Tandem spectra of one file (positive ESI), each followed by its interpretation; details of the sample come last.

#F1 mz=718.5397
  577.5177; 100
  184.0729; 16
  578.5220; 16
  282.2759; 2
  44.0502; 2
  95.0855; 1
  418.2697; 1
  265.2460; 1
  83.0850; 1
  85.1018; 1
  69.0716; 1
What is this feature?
The ion is C39H77NO8P+. Likely class: Glycerophospholipids. Estimated probability 1.00.
Peaks:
  184.0729 C5H15NO4P+
  577.5177 C37H69O4+

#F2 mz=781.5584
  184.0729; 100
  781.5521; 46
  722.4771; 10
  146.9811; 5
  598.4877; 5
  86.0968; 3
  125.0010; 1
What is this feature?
Unassigned.

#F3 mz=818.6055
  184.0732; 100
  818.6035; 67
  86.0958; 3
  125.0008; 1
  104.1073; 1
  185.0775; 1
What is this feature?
Level 3: PC O-40:7 | C48H84NO7P | [M+H]+. Sum composition; the individual chains are not resolved.
Peaks:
  184.0732 C5H15NO4P+
  818.6035 C48H85NO7P+ precursor

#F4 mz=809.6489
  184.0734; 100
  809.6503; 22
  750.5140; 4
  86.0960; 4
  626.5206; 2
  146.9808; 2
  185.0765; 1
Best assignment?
Unassigned.

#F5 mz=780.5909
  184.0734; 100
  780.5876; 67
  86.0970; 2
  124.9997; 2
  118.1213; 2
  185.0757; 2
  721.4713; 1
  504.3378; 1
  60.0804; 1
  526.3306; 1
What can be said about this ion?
The ion is C45H83NO7P+. Likely class: Glycerophospholipids. Estimated probability 0.99.
Peaks:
  184.0734 C5H15NO4P+
  780.5876 C45H83NO7P+ precursor

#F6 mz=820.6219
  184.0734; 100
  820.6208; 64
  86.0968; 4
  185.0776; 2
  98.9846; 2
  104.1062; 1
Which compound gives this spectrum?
ether phosphatidylcholine; PC O-40:6; C48H86NO7P; [M+H]+. Sum composition; the individual chains are not resolved.
Peaks:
  184.0734 C5H15NO4P+
  820.6208 C48H87NO7P+ precursor

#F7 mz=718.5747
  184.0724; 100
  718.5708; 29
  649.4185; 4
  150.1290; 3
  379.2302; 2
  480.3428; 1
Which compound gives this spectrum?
Lipid: PC O-32:1 (C40H80NO7P, [M+H]+).
Peaks:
  184.0724 C5H15NO4P+
  718.5708 C40H81NO7P+ precursor

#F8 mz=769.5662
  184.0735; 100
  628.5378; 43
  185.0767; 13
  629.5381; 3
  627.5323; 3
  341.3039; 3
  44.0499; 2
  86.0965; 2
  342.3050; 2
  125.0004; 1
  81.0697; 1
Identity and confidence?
Unassigned.

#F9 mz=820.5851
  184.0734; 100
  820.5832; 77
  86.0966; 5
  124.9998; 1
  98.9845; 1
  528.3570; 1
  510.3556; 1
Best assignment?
The ion is C47H83NO8P+. Likely class: Glycerophospholipids. Estimated probability 0.99.
Peaks:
  86.0966 C5H12N+
  184.0734 C5H15NO4P+
  820.5832 C47H83NO8P+ precursor

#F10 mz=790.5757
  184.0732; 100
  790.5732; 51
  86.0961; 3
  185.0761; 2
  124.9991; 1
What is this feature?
[M+H]+ of PC O-38:7, C46H80NO7P. Estimated probability 0.91.
Peaks:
  184.0732 C5H15NO4P+
  790.5732 C46H81NO7P+ precursor

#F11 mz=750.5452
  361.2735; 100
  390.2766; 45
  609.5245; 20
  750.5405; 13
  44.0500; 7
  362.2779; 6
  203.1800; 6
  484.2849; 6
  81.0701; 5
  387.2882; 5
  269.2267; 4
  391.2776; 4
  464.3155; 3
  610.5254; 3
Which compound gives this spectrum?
Ion C43H77NO7P+, likely [M+H]+ of C43H76NO7P; structure open. Likely class: Glycerophospholipids. Estimated probability 0.96.
Peaks:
  44.0500 C2H6N+
  81.0701 C6H9+
  203.1800 C15H23+
  269.2267 C20H29+
  361.2735 C23H37O3+
  387.2882 C25H39O3+
  390.2766 C20H41NO4P+
  609.5245 C41H69O3+
  750.5405 C43H77NO7P+ precursor

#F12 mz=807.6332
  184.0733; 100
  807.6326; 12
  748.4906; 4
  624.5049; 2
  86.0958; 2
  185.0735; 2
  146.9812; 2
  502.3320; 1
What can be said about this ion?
No confident match or formula.

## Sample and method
Organism: Homo sapiens
Instrument: 6545 Q-TOF LC/MS
Sample: dose: 15 uL injection
Project: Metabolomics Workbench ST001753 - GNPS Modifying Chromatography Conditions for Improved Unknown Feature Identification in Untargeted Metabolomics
